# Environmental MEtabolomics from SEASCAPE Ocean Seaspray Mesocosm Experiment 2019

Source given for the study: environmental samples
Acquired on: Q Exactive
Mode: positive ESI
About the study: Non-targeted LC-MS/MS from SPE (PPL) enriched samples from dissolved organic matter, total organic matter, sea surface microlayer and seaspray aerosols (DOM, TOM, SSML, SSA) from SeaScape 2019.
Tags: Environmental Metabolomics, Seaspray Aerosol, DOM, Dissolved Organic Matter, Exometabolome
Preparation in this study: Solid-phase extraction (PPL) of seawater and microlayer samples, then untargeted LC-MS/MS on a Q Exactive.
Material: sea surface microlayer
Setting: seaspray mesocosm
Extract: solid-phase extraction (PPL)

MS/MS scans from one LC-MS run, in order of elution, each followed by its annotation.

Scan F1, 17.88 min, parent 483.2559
- big peaks (over 40%): 225.109 [C10H18NaO4+] 281.135 [C13H22NaO5+] 483.255 [C23H40NaO9+ precursor]
- mid-size peaks (10 to 40%): 125.096 [C8H13O+] 189.112 [C9H17O4+] 203.128 259.152 [C11H24NaO5+]
- small peaks (up to 10%): 84.942 153.090 [C9H13O2+] 189.090 [C12H13O2+] 235.179 257.742 419.888 441.525
Call: C23H40NaO9+; most likely C23H40O9 as [M+Na]+. No structure assigned. Confidence 0.97.

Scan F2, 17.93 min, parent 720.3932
- big peaks (over 40%): 345.178 [C17H26N2NaO4+] 354.215 [C19H29N3NaO2+] 398.203 416.251 462.256 563.319 [C30H44N4NaO5+] 609.322 [C31H46N4NaO7+]
- mid-size peaks (10 to 40%): 198.052 [C10H9NNaO2+] 287.136 [C14H20N2NaO3+] 344.194 [C17H27N3NaO3+] 444.243 465.281 509.268 [C34H37O4+] 676.405 [C36H55N5NaO6+]
Call: C37H55N5NaO8+; most likely C37H55N5O8 as [M+Na]+. No structure assigned. Confidence 0.93.

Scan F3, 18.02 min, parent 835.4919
- big peaks (over 40%): 418.267 [C21H37N3NaO4+]
- mid-size peaks (10 to 40%): 347.194 380.194 [C20H27N3NaO3+] 398.205 [C20H29N3NaO4+] 511.287 565.334 704.398 [C37H55N5NaO7+] 722.410
- small peaks (up to 10%): 352.198 419.270 611.337 676.405 678.419 835.485 [C43H68N6NaO9+ precursor]
Call: C43H68N6NaO9+; most likely C43H68N6O9 as [M+Na]+. No structure assigned. Confidence 0.93.

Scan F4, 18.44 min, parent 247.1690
- big peaks (over 40%): 145.101 [C11H13+] 159.117 [C12H15+] 191.106 [C12H15O2+] 201.163 [C15H21+] 247.169 [C16H23O2+ precursor]
- mid-size peaks (10 to 40%): 119.085 [C9H11+] 124.087 131.085 [C10H11+] 163.111 [C11H15O+] 205.122 [C13H17O2+] 219.174 [C15H23O+]
- small peaks (up to 10%): 133.101 [C10H13+] 173.096 [C12H13O+] 173.132 [C13H17+]
Call: The ion is C16H23O2+. Confidence 1.00.

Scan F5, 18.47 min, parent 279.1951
- big peaks (over 40%): 247.169 [C16H23O2+]
- mid-size peaks (10 to 40%): 145.101 [C11H13+] 159.116 [C12H15+] 191.106 [C12H15O2+] 201.163 [C15H21+] 205.122 [C13H17O2+] 219.174 [C15H23O+]
- small peaks (up to 10%): 119.084 121.100 131.085 147.116 163.110 177.090 219.137 [C14H19O2+]
Call: The ion is C17H27O3+. Confidence 1.00.

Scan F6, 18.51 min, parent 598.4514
- big peaks (over 40%): 57.033 [C3H5O+] 59.049 [C3H7O+] 99.080 [C6H11O+] 115.075 [C6H11O2+] 157.122 [C9H17O2+]
- mid-size peaks (10 to 40%): 81.069 [C6H9+] 97.064 [C6H9O+] 117.090 [C6H13O2+]
- small peaks (up to 10%): 144.104 187.960 232.884 318.371 352.941 356.050
Call: C30H64NO10+; most likely C30H60O10 as [M+NH4]+. No structure assigned. Likely class: Organooxygen compounds. Confidence 0.93.
Candidates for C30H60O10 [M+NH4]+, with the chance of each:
- 0.18 C=CCOCC(C)OCC(C)OCC(C)OCC(C)OCC(C)OCC(C)OCC(C)OCC(C)OCC(C)O (in silico)
- 0.05 C=CCOC(C)COC(C)COC(C)COC(C)COC(C)COC(C)COC(C)COC(C)COC(C)CO (in silico)
- 0.77 none of these

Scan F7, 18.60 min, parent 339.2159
- big peaks (over 40%): 209.117 [C12H17O3+] 237.112 [C13H17O4+]
- small peaks (up to 10%): 153.054 [C8H9O3+] 181.049 191.105 219.099 265.142 283.153
Call: C19H31O5+; most likely C19H30O5 as [M+H]+. No structure assigned. Likely class: Carboxylic acids and derivatives. Confidence 0.95.

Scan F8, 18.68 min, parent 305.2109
- big peaks (over 40%): 263.200 [C17H27O2+]
- mid-size peaks (10 to 40%): 219.174 [C15H23O+] 305.211 [C19H29O3+ precursor]
- small peaks (up to 10%): 217.158 [C15H21O+] 232.182 233.190 235.169 [C15H23O2+]
Call: The ion is C19H29O3+. Confidence 1.00.

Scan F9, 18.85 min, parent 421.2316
- big peaks (over 40%): 146.981 [C2H5NaO4P+] 221.054 [C6H15NaO5P+] 321.143 [C12H27NaO6P+]
- mid-size peaks (10 to 40%): 203.044 [C6H13NaO4P+] 322.146 421.232 [C18H39NaO7P+ precursor]
- small peaks (up to 10%): 141.088 [C6H14NaO2+] 147.985 164.992 222.058
Call: C18H39NaO7P+; most likely C18H39O7P as [M+Na]+. No structure assigned. Likely class: Organic phosphoric acids and derivatives. Confidence 1.00.
Candidates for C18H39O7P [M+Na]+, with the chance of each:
- 0.17 Tri(butoxyethyl)phosphate, CCCCOCCOP(=O)(OCCOCCCC)OCCOCCCC
- 0.83 none of these

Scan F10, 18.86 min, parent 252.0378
- big peaks (over 40%): 173.120 [C12H15N+•] 252.038 [C12H15BrN+ precursor]
- mid-size peaks (10 to 40%): 158.096 [C11H12N+]
- small peaks (up to 10%): 131.073
Call: C12H15BrN+; most likely C12H14BrN as [M+H]+. No structure assigned. Confidence 0.96.
Candidates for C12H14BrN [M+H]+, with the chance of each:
- 0.28 6-bromo-2,2,4-trimethyl-1H-quinoline, CC1=CC(C)(C)Nc2ccc(Br)cc21
- 0.10 7-bromo-2,2,4-trimethyl-1H-quinoline, CC1=CC(C)(C)Nc2cc(Br)ccc21
- 0.06 8-bromo-2,2,4-trimethyl-1H-quinoline, CC1=CC(C)(C)Nc2c(Br)cccc21
- 0.56 none of these

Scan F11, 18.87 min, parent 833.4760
- big peaks (over 40%): 416.251 [C21H35N3NaO4+]
- mid-size peaks (10 to 40%): 345.177 380.194 [C20H27N3NaO3+] 398.204 [C20H29N3NaO4+] 417.255 511.289 563.319 609.325 702.382 [C37H53N5NaO7+] 720.391 [C37H55N5NaO8+]
- small peaks (up to 10%): 354.215 [C19H29N3NaO2+] 564.323 646.392 674.385 [C36H53N5NaO6+]
Call: C43H66N6NaO9+; most likely C43H66N6O9 as [M+Na]+. No structure assigned. Confidence 0.91.

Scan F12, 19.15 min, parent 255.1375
- big peaks (over 40%): 255.137 [C17H19O2+ precursor]
- small peaks (up to 10%): 130.158 171.116 [C13H15+] 185.096 [C13H13O+] 209.131 [C16H17+] 237.127 [C17H17O+] 240.114 [C16H16O2+•] 240.148
Call: The ion is C17H19O2+. Confidence 0.97.

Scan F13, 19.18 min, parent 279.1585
- big peaks (over 40%): 149.023 [C8H5O3+]
- mid-size peaks (10 to 40%): 219.056
- small peaks (up to 10%): 59.060 159.809 165.037 172.937
Call: C16H23O4+; most likely C16H22O4 as [M+H]+. No structure assigned. Likely class: Benzene and substituted derivatives. Confidence 0.95.
Candidates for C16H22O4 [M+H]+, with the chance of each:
- 0.30 Octyl hydrogen phthalate, CCCCCCCCOC(=O)c1ccccc1C(=O)O
- 0.06 Diisobutyl phthalate, CC(C)COC(=O)c1ccccc1C(=O)OCC(C)C
- 0.06 Dibutyl phthalate, CCCCOC(=O)c1ccccc1C(=O)OCCCC
- 0.04 2-Methyl butyl propyl phthalate, CCCOC(=O)c1ccccc1C(=O)OCC(C)CC
- 0.54 none of these

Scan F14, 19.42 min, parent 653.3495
- big peaks (over 40%): 225.109 [C10H18NaO4+] 451.230 [C22H36NaO8+] 465.244 [C23H38NaO8+]
- mid-size peaks (10 to 40%): 125.096 [C8H13O+] 189.111 203.128 [C10H19O4+] 211.093 [C9H16NaO4+] 227.127 [C12H19O4+] 653.343 [C32H54NaO12+ precursor]
- small peaks (up to 10%): 97.100 [C7H13+] 107.085 [C8H11+] 171.100 [C9H15O3+] 429.247 [C22H37O8+] 443.259 [C21H40NaO8+]
Call: C32H54NaO12+; most likely C32H54O12 as [M+Na]+. No structure assigned. Confidence 0.96.

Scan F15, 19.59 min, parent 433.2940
- big peaks (over 40%): 143.070 [C7H11O3+]
- mid-size peaks (10 to 40%): 83.049 [C5H7O+] 125.059 [C7H9O2+] 433.294 [C26H41O5+ precursor]
- small peaks (up to 10%): 95.085 [C7H11+] 97.064 [C6H9O+] 109.101 [C8H13+] 119.085 [C9H11+] 121.101 [C9H13+] 133.101 [C10H13+] 135.116 [C10H15+] 159.116 [C12H15+] 175.147 [C13H19+] 199.149
Call: The ion is C26H41O5+. Confidence 1.00.

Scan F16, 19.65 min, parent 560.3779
- big peaks (over 40%): 117.054 [C5H9O3+]
- mid-size peaks (10 to 40%): 233.190 [C16H25O+] 277.215 [C18H29O2+]
- small peaks (up to 10%): 57.070 [C4H9+] 59.049 [C3H7O+] 87.044 [C4H7O2+] 121.065 [C8H9O+] 135.080 147.080 [C10H11O+] 161.080 [C7H13O4+] 165.090 [C10H13O2+] 177.128 224.255 382.059
Call: C29H54NO9+; most likely C29H50O9 as [M+NH4]+. No structure assigned. Likely class: Benzene and substituted derivatives. Confidence 0.96.
Candidates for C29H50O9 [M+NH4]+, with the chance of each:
- 0.22 COC(=O)COCCOCCOCCOCCOCCOCCOc1ccc(C(C)(C)CC(C)(C)C)cc1 (in silico)
- 0.04 CCCCCCCCc1ccc(OCCOCCOCCOCCOCCOCCOCC(=O)OC)cc1
- 0.74 none of these

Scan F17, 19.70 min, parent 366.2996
- big peaks (over 40%): 130.159 [C8H20N+] 320.294 [C21H38NO+] 348.289 [C22H38NO2+] 366.300 [C22H40NO3+ precursor]
- mid-size peaks (10 to 40%): 156.138 [C9H18NO+] 195.138 [C12H19O2+] 292.227 [C18H30NO2+]
- small peaks (up to 10%): 57.070 109.101 139.075 149.132 [C11H17+] 151.148 [C11H19+] 177.127 310.237
Call: C22H40NO3+; most likely C22H39NO3 as [M+H]+. No structure assigned. Confidence 0.91.

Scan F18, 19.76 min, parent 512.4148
- big peaks (over 40%): 89.059 [C4H9O2+] 133.086 [C6H13O3+]
- mid-size peaks (10 to 40%): 57.070 [C4H9+] 71.085 [C5H11+] 85.101 [C6H13+]
- small peaks (up to 10%): 73.064 [C4H9O+] 87.044 97.100 107.070 [C4H11O3+] 111.116 117.090 [C6H13O2+] 177.112 [C8H17O4+]
Call: C26H58NO8+; most likely C26H54O8 as [M+NH4]+. No structure assigned. Likely class: Organooxygen compounds. Confidence 0.96.
Candidates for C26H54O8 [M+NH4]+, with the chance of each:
- 0.53 Dodecylheptaglycol, CCCCCCCCCCCCOCCOCCOCCOCCOCCOCCOCCO
- 0.47 none of these

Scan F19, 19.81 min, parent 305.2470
- big peaks (over 40%): 81.070 [C6H9+] 109.064 [C7H9O+]
- small peaks (up to 10%): 79.054 [C6H7+] 95.085 [C7H11+] 107.085 109.101 [C8H13+] 115.075 [C6H11O2+] 121.101 123.117 [C9H15+] 135.116 137.132 [C10H17+] 149.132 177.163 305.245 [C20H33O2+ precursor]
Call: The ion is C20H33O2+. Confidence 1.00.

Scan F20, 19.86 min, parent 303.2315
- big peaks (over 40%): 81.070 [C6H9+]
- mid-size peaks (10 to 40%): 109.065 [C7H9O+]
- small peaks (up to 10%): 79.054 [C6H7+] 93.069 95.085 135.116 [C10H15+] 137.131 193.158 303.232 [C20H31O2+ precursor]
Call: The ion is C20H31O2+. Confidence 0.99.
